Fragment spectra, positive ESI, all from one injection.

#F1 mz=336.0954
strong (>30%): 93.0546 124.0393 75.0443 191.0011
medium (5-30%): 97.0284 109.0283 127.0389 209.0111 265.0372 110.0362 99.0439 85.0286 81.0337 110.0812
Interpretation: Composition C9H22NO10S+; not identified further. Elutes at 296 s.
Peaks:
  75.0443: C3H7O2+
  81.0337: C5H5O+
  85.0286: C4H5O2+
  93.0546: C3H9O3+
  97.0284: C5H5O2+
  99.0439: C5H7O2+
  109.0283: C6H5O2+
  110.0362: C6H6O2+•
  127.0389: C6H7O3+
  191.0011: C6H7O5S+
  209.0111: C6H9O6S+
  265.0372: C9H13O7S+ (H9NO3 lost)

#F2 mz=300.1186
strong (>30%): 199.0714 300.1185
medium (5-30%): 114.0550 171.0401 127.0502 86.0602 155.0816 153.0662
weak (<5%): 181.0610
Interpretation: Likely formula C12H17N3O6 ([M+H]+, ion C12H18N3O6+). Elutes at 348 s.
Peaks:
  86.0602: C4H8NO+
  114.0550: C5H8NO2+
  127.0502: C5H7N2O2+
  153.0662: C7H9N2O2+
  155.0816: C7H11N2O2+
  171.0401: C6H7N2O4+
  199.0714: C8H11N2O4+
  300.1185: C12H18N3O6+ precursor

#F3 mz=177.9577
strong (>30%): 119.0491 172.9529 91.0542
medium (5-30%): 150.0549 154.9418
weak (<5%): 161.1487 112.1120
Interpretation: No confident match or formula. Elutes at 402 s.

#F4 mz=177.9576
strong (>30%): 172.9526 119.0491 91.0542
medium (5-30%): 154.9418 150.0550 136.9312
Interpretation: Not annotated. Elutes at 421 s.

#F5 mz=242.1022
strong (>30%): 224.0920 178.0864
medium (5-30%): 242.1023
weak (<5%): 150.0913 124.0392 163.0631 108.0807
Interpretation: Likely formula C11H15NO5 ([M+H]+, ion C11H16NO5+). Elutes at 438 s.
Chance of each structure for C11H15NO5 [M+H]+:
  CC(C)C(NC=C1C(=O)CCOC1=O)C(=O)O 0.16
  CC(C)C(NC(=O)c1ccc(CO)o1)C(=O)O (in silico) 0.04
  not listed 0.80
Peaks:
  150.0913: C9H12NO+ (C2H4O4 lost)
  178.0864: C10H12NO2+ (CH2O2 + H2O lost)
  224.0920: C11H14NO4+ (H2O lost)
  242.1023: C11H16NO5+ precursor

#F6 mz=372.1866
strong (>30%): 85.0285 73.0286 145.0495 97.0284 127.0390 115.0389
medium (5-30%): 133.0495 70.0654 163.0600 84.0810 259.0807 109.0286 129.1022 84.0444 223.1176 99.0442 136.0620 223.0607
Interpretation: Likely formula C14H26O10 ([M+NH4]+, ion C14H30NO10+). Likely class: Organooxygen compounds. Elutes at 441 s.
Chance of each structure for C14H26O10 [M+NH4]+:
  CCCOC1OC(COC2OCC(O)C(O)C2O)C(O)C(O)C1O 0.25
  CC(C)OC1OC(COC2OCC(O)C(O)C2O)C(O)C(O)C1O 0.04
  not listed 0.71
Peaks:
  73.0286: C3H5O2+
  85.0285: C4H5O2+
  97.0284: C5H5O2+
  99.0442: C5H7O2+
  109.0286: C6H5O2+
  115.0389: C5H7O3+
  127.0390: C6H7O3+
  133.0495: C5H9O4+
  145.0495: C6H9O4+
  163.0600: C6H11O5+
  223.1176: C9H19O6+
  259.0807: C11H15O7+

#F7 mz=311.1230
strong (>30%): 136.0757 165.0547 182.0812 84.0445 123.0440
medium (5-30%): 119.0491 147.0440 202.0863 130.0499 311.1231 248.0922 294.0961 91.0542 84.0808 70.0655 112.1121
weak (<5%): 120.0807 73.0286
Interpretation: Glutamyltyrosine, C14H18N2O6, [M+H]+, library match (level 2). SMILES NC(CCC(O)=NC(Cc1ccc(O)cc1)C(=O)O)C(=O)O. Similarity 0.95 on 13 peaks. Elutes at 443 s.
Peaks:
  84.0445: C4H6NO+
  91.0542: C7H7+ benzyl/tropylium
  119.0491: C8H7O+
  123.0440: C7H7O2+
  130.0499: C5H8NO3+
  136.0757: C8H10NO+ tyrosine immonium
  147.0440: C9H7O2+
  165.0547: C9H9O3+ from *C(Cc1ccc(O)cc1)C(=O)O
  182.0812: C9H12NO3+
  202.0863: C12H12NO2+
  248.0922: C13H14NO4+ (CH5NO2 lost)
  294.0961: C14H16NO6+ (NH3 lost)
  311.1231: C14H19N2O6+ precursor

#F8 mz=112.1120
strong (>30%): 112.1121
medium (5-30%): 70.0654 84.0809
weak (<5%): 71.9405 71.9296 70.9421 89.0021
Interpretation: Composition C7H14N+; not identified further. May be an in-source fragment. Elutes at 445 s.
Peaks:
  70.0654: C4H8N+ (C3H6 lost)
  84.0809: C5H10N+ (C2H4 lost)
  112.1121: C7H14N+ precursor

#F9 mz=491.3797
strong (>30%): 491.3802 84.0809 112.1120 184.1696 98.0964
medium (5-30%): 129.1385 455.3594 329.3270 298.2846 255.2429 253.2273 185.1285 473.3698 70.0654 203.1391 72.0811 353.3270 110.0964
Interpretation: Likely formula C24H50N4O6 ([M+H]+, ion C24H51N4O6+). Elutes at 448 s.
Peaks:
  70.0654: C4H8N+
  72.0811: C4H10N+
  84.0809: C5H10N+
  98.0964: C6H12N+
  110.0964: C7H12N+
  112.1120: C7H14N+
  129.1385: C7H17N2+
  184.1696: C11H22NO+
  185.1285: C9H17N2O2+
  203.1391: C9H19N2O3+
  253.2273: C15H29N2O+
  255.2429: C15H31N2O+
  298.2846: C17H36N3O+
  329.3270: C18H41N4O+
  353.3270: C20H41N4O+
  455.3594: C24H47N4O4+ (2 H2O lost)
  473.3698: C24H49N4O5+ (H2O lost)
  491.3802: C24H51N4O6+ precursor

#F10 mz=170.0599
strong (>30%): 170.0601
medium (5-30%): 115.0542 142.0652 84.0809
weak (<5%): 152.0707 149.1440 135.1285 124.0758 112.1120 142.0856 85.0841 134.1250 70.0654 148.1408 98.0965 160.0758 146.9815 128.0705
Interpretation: Composition C11H8NO+; not identified further. Elutes at 448 s.
Peaks:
  115.0542: C9H7+ (C2HNO lost)
  142.0652: C10H8N+ (CO lost)
  170.0601: C11H8NO+ precursor

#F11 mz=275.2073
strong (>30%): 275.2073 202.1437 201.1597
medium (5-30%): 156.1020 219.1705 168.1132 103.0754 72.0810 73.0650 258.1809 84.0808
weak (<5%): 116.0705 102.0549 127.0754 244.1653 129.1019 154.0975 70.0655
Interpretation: Likely formula C12H26N4O3 ([M+H]+, ion C12H27N4O3+). Elutes at 455 s.
Peaks:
  72.0810: C4H10N+
  73.0650: C4H9O+
  84.0808: C5H10N+
  102.0549: C4H8NO2+
  103.0754: C5H11O2+
  116.0705: C5H10NO2+
  127.0754: C7H11O2+
  129.1019: C6H13N2O+
  156.1020: C8H14NO2+
  201.1597: C10H21N2O2+ (C2H6N2O lost)
  202.1437: C10H20NO3+ (C2H7N3 lost)
  219.1705: C10H23N2O3+ (C2H4N2 lost)
  244.1653: C11H22N3O3+ (CH5N lost)
  258.1809: C12H24N3O3+ (NH3 lost)
  275.2073: C12H27N4O3+ precursor

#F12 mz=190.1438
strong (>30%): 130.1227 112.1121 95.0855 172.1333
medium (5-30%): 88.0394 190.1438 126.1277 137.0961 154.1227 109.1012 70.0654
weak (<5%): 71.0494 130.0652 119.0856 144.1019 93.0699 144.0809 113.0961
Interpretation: Likely formula C9H19NO3 ([M+H]+, ion C9H20NO3+). Elutes at 463 s.
Chance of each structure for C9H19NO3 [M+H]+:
  CCCCCC(O)C(N)CC(=O)O (in silico) 0.19
  CCCCC(O)CC(N)CC(=O)O (in silico) 0.03
  not listed 0.78
Peaks:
  70.0654: C4H8N+
  71.0494: C4H7O+
  88.0394: C3H6NO2+
  95.0855: C7H11+ (C2H9NO3 lost)
  109.1012: C8H13+ (CH7NO3 lost)
  112.1121: C7H14N+ (C2H6O3 lost)
  119.0856: C9H11+ (H9NO3 lost)
  126.1277: C8H16N+ (CH2O2 + H2O lost)
  130.1227: C7H16NO+ (C2H4O2 lost)
  137.0961: C9H13O+ (2 H2O + NH3 lost)
  144.1019: C7H14NO2+ (C2H6O lost)
  154.1227: C9H16NO+ (2 H2O lost)
  172.1333: C9H18NO2+ (H2O lost)
  190.1438: C9H20NO3+ precursor

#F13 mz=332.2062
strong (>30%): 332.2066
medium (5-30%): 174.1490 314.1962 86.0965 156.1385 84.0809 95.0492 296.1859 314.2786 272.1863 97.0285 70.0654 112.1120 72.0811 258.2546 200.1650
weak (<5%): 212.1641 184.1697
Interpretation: Composition C16H30NO6+; not identified further. Elutes at 466 s.
Peaks:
  70.0654: C4H8N+
  72.0811: C4H10N+
  84.0809: C5H10N+
  86.0965: C5H12N+
  95.0492: C6H7O+
  97.0285: C5H5O2+
  112.1120: C7H14N+
  156.1385: C9H18NO+
  174.1490: C9H20NO2+
  184.1697: C11H22NO+
  200.1650: C11H22NO2+
  212.1641: C12H22NO2+
  272.1863: C14H26NO4+ (C2H4O2 lost)
  296.1859: C16H26NO4+ (2 H2O lost)
  314.1962: C16H28NO5+ (H2O lost)
  332.2066: C16H30NO6+ precursor

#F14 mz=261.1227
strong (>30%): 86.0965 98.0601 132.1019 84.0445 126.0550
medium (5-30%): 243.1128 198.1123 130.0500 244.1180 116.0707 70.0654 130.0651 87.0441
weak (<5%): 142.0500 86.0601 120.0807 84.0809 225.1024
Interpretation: Ion formula probably C14H17N2O3+. Elutes at 468 s.
Peaks:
  70.0654: C4H8N+
  84.0445: C4H6NO+
  86.0601: C4H8NO+
  86.0965: C5H12N+
  87.0441: C4H7O2+
  98.0601: C5H8NO+
  116.0707: C5H10NO2+
  120.0807: C8H10N+
  126.0550: C6H8NO2+
  130.0500: C5H8NO3+
  130.0651: C9H8N+
  142.0500: C6H8NO3+
  243.1128: C14H15N2O2+ (H2O lost)

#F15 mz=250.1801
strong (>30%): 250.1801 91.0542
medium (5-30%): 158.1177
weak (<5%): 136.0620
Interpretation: Composition C15H24NO2+; not identified further. Elutes at 469 s.
Chance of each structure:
  C[N+](C)(CCCCCC(=O)O)Cc1ccccc1 as [M]+ (in silico) 0.09
  CCOC(=O)C[N+](CC)(CC)Cc1ccccc1 as [M]+ (in silico) 0.04
  1-phenylmethoxy-3-piperidin-1-ylpropan-2-ol, OC(COCc1ccccc1)CN1CCCCC1 as [M+H]+ 0.04
  not listed 0.83
Peaks:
  91.0542: C7H7+
  158.1177: C8H16NO2+ (C7H8 lost)
  250.1801: C15H24NO2+ precursor

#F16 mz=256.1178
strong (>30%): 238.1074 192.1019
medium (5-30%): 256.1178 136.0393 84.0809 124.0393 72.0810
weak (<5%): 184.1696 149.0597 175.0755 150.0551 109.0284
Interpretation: Likely formula C12H17NO5 ([M+H]+, ion C12H18NO5+). Elutes at 473 s.
Peaks:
  72.0810: C4H10N+
  84.0809: C5H10N+
  124.0393: C6H6NO2+
  136.0393: C7H6NO2+
  149.0597: C9H9O2+
  192.1019: C11H14NO2+ (CH2O2 + H2O lost)
  238.1074: C12H16NO4+ (H2O lost)
  256.1178: C12H18NO5+ precursor

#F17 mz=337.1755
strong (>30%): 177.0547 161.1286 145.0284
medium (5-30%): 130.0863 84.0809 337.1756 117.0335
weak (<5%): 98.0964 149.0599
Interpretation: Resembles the [M+H]+ spectrum of Diferuloyl putrescine (COc1cc(C=CC(=O)NCCCCNC(=O)C=Cc2ccc(O)c(OC)c2)ccc1O, m/z 441.2020); the precursor differs by -C7H4O. Likely C17H24N2O5, observed as [M+H]+. The scaffold is a hypothesis. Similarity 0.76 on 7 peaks. Elutes at 474 s.
Peaks:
  117.0335: C8H5O+
  145.0284: C9H5O2+
  149.0599: C9H9O2+
  161.1286: C7H17N2O2+
  177.0547: C10H9O3+
  337.1756: C17H25N2O5+ precursor

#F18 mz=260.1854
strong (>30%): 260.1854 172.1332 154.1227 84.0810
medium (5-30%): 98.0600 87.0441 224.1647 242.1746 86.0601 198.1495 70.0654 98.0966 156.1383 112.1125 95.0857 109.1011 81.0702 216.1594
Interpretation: Composition C13H26NO4+; not identified further. Likely class: Carboxylic acids and derivatives. Elutes at 475 s.
Peaks:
  70.0654: C4H8N+
  81.0702: C6H9+
  84.0810: C5H10N+
  86.0601: C4H8NO+
  87.0441: C4H7O2+
  95.0857: C7H11+
  98.0600: C5H8NO+
  98.0966: C6H12N+
  109.1011: C8H13+
  112.1125: C7H14N+
  154.1227: C9H16NO+
  156.1383: C9H18NO+
  172.1332: C9H18NO2+ (C4H8O2 lost)
  198.1495: C11H20NO2+ (C2H6O2 lost)
  216.1594: C11H22NO3+ (C2H4O lost)
  224.1647: C13H22NO2+ (2 H2O lost)
  242.1746: C13H24NO3+ (H2O lost)
  260.1854: C13H26NO4+ precursor

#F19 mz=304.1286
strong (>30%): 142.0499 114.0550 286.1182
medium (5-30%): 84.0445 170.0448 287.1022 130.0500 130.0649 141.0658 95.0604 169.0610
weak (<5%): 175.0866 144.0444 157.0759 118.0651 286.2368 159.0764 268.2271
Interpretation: Likely formula C15H17N3O4 ([M+H]+, ion C15H18N3O4+). Elutes at 478 s.
Chance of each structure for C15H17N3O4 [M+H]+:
  NC(=O)CCC(NCC(=O)c1c[nH]c2ccccc12)C(=O)O (in silico) 0.22
  not listed 0.78
Peaks:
  84.0445: C4H6NO+
  95.0604: C5H7N2+
  114.0550: C5H8NO2+
  130.0500: C5H8NO3+
  130.0649: C9H8N+
  141.0658: C6H9N2O2+
  142.0499: C6H8NO3+
  144.0444: C9H6NO+
  157.0759: C10H9N2+
  169.0610: C7H9N2O3+
  170.0448: C7H8NO4+
  175.0866: C10H11N2O+
  286.1182: C15H16N3O3+ (H2O lost)
  287.1022: C15H15N2O4+ (NH3 lost)

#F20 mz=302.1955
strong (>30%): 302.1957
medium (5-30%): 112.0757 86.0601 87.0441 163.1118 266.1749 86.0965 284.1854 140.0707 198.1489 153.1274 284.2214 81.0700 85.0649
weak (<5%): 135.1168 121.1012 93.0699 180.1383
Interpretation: Ion formula probably C15H28NO5+. Elutes at 478 s.
Peaks:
  81.0700: C6H9+
  85.0649: C5H9O+
  86.0601: C4H8NO+
  86.0965: C5H12N+
  87.0441: C4H7O2+
  93.0699: C7H9+
  112.0757: C6H10NO+
  121.1012: C9H13+
  135.1168: C10H15+
  140.0707: C7H10NO2+
  153.1274: C10H17O+
  163.1118: C11H15O+
  180.1383: C11H18NO+
  198.1489: C11H20NO2+
  266.1749: C15H24NO3+ (2 H2O lost)
  284.1854: C15H26NO4+ (H2O lost)
  302.1957: C15H28NO5+ precursor

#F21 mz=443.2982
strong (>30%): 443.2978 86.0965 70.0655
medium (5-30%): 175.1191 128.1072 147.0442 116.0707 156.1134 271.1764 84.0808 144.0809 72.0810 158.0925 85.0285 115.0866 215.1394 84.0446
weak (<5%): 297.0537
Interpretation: Likely formula C20H38N6O5 ([M+H]+, ion C20H39N6O5+). Elutes at 483 s.
Peaks:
  70.0655: C4H8N+
  72.0810: C4H10N+
  84.0446: C4H6NO+
  84.0808: C5H10N+
  85.0285: C4H5O2+
  86.0965: C5H12N+
  115.0866: C5H11N2O+
  116.0707: C5H10NO2+
  128.1072: C7H14NO+
  144.0809: C10H10N+
  147.0442: C9H7O2+
  156.1134: C7H14N3O+
  158.0925: C6H12N3O2+
  175.1191: C6H15N4O2+
  215.1394: C10H19N2O3+
  271.1764: C12H23N4O3+
  443.2978: C20H39N6O5+ precursor

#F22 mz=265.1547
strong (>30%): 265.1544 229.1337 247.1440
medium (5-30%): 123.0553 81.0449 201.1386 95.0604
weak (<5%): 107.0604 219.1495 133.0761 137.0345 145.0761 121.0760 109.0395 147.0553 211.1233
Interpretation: Composition C14H21N2O3+; not identified further. Elutes at 485 s.
Peaks:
  81.0449: C4H5N2+
  95.0604: C5H7N2+
  107.0604: C6H7N2+
  121.0760: C7H9N2+
  123.0553: C6H7N2O+
  133.0761: C8H9N2+
  137.0345: C6H5N2O2+
  145.0761: C9H9N2+
  201.1386: C13H17N2+ (CH2O2 + H2O lost)
  219.1495: C13H19N2O+ (CH2O2 lost)
  229.1337: C14H17N2O+ (2 H2O lost)
  247.1440: C14H19N2O2+ (H2O lost)
  265.1544: C14H21N2O3+ precursor

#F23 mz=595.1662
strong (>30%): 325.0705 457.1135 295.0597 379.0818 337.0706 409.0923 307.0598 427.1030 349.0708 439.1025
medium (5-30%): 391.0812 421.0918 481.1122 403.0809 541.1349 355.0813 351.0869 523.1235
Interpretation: Neutral formula C27H30O15 ([M+H]+); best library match Vicenin 2, SMILES Oc1c(C2OC(CO)C(O)C(O)C2O)c(O)c(C2OC(CO)C(O)C(O)C2O)c2oc(-c3ccc(O)cc3)cc(=O)c12. The isomer 5,7-dihydroxy-3-(4-hydroxyphenyl)-6,8-bis[3,4,5-trihydroxy-6-(hydroxymethyl)oxan-2-yl]chromen-4-one (O=c1c(-c2ccc(O)cc2)coc2c(C3OC(CO)C(O)C(O)C3O)c(O)c(C3OC(CO)C(O)C(O)C3O)c(O)c12) fits about as well. Elutes at 488 s.
Peaks:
  295.0597: C17H11O5+
  307.0598: C18H11O5+
  325.0705: C18H13O6+
  337.0706: C19H13O6+
  351.0869: C20H15O6+
  355.0813: C19H15O7+
  427.1030: C22H19O9+
  457.1135: C23H21O10+
  481.1122: C25H21O10+
  523.1235: C27H23O11+ (H8O4 lost)
  541.1349: C27H25O12+ (3 H2O lost)

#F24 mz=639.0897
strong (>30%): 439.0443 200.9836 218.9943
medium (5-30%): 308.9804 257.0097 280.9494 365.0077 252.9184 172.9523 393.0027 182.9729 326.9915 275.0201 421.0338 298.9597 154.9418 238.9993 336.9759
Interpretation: No annotation. Elutes at 488 s.

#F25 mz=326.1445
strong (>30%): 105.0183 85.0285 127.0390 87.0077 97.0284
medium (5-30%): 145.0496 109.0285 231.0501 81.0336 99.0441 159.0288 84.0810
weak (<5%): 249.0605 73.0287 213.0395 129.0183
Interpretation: Likely formula C12H20O9 ([M+NH4]+, ion C12H24NO9+). Elutes at 492 s.
Chance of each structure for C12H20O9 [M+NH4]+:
  CC(C)OC1OC(COC(=O)CC(=O)O)C(O)C(O)C1O (in silico) 0.15
  CCCOC1OC(COC(=O)CC(=O)O)C(O)C(O)C1O (in silico) 0.07
  not listed 0.78
Peaks:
  73.0287: C3H5O2+
  81.0336: C5H5O+
  85.0285: C4H5O2+
  87.0077: C3H3O3+
  97.0284: C5H5O2+
  99.0441: C5H7O2+
  105.0183: C3H5O4+
  109.0285: C6H5O2+
  127.0390: C6H7O3+
  145.0496: C6H9O4+
  159.0288: C6H7O5+
  231.0501: C9H11O7+ (C3H13NO2 lost)
  249.0605: C9H13O8+ (C3H11NO lost)

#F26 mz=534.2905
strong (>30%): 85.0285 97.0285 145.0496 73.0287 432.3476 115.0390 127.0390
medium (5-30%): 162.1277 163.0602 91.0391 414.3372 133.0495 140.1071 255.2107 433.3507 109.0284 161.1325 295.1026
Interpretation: Composition C25H44NO11+; not identified further. Elutes at 499 s.
Peaks:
  73.0287: C3H5O2+
  85.0285: C4H5O2+
  91.0391: C3H7O3+
  97.0285: C5H5O2+
  109.0284: C6H5O2+
  115.0390: C5H7O3+
  127.0390: C6H7O3+
  133.0495: C5H9O4+
  145.0496: C6H9O4+
  161.1325: C12H17+
  162.1277: C11H16N+
  163.0602: C6H11O5+
  255.2107: C19H27+
  295.1026: C11H19O9+

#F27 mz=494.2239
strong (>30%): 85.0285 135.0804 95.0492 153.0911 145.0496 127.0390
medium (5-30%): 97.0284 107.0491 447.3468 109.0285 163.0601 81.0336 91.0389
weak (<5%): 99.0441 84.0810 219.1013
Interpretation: Likely formula C21H32O12 ([M+NH4]+, ion C21H36NO12+). Elutes at 503 s.
Peaks:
  81.0336: C5H5O+
  85.0285: C4H5O2+
  91.0389: C3H7O3+
  95.0492: C6H7O+
  97.0284: C5H5O2+
  99.0441: C5H7O2+
  107.0491: C7H7O+
  109.0285: C6H5O2+
  127.0390: C6H7O3+
  135.0804: C9H11O+
  145.0496: C6H9O4+
  153.0911: C9H13O2+
  163.0601: C6H11O5+

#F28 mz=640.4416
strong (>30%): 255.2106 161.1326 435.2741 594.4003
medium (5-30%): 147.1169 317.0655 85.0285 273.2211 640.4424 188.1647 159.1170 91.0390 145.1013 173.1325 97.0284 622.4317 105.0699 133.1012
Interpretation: Ion formula probably C35H62NO9+. Elutes at 510 s.
Peaks:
  85.0285: C4H5O2+
  91.0390: C3H7O3+
  97.0284: C5H5O2+
  105.0699: C8H9+
  133.1012: C10H13+
  145.1013: C11H13+
  147.1169: C11H15+
  159.1170: C12H15+
  161.1326: C12H17+
  173.1325: C13H17+
  188.1647: C10H22NO2+
  255.2106: C19H27+
  273.2211: C19H29O+
  435.2741: C25H39O6+
  594.4003: C33H56NO8+ (C2H6O lost)
  622.4317: C35H60NO8+ (H2O lost)
  640.4424: C35H62NO9+ precursor

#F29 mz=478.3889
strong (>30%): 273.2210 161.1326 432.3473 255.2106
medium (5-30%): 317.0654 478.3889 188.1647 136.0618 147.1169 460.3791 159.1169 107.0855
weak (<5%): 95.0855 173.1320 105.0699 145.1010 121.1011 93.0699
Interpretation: Composition C29H52NO4+; not identified further. Elutes at 511 s.
Peaks:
  95.0855: C7H11+
  105.0699: C8H9+
  107.0855: C8H11+
  147.1169: C11H15+
  159.1169: C12H15+
  161.1326: C12H17+
  173.1320: C13H17+
  188.1647: C10H22NO2+
  255.2106: C19H27+
  273.2210: C19H29O+
  432.3473: C27H46NO3+ (C2H6O lost)
  460.3791: C29H50NO3+ (H2O lost)
  478.3889: C29H52NO4+ precursor

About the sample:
Organism: Solanum lycopersicum
MS platform: Q Exactive
Study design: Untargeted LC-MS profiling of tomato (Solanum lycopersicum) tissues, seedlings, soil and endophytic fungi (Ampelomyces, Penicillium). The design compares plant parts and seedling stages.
Run details: time: 24h; method: Scherzo column, positive ESI, Q Exactive; extract: methanol-water (1:1); material: Seedling
Title: Tomato Endophyte Positive Mode
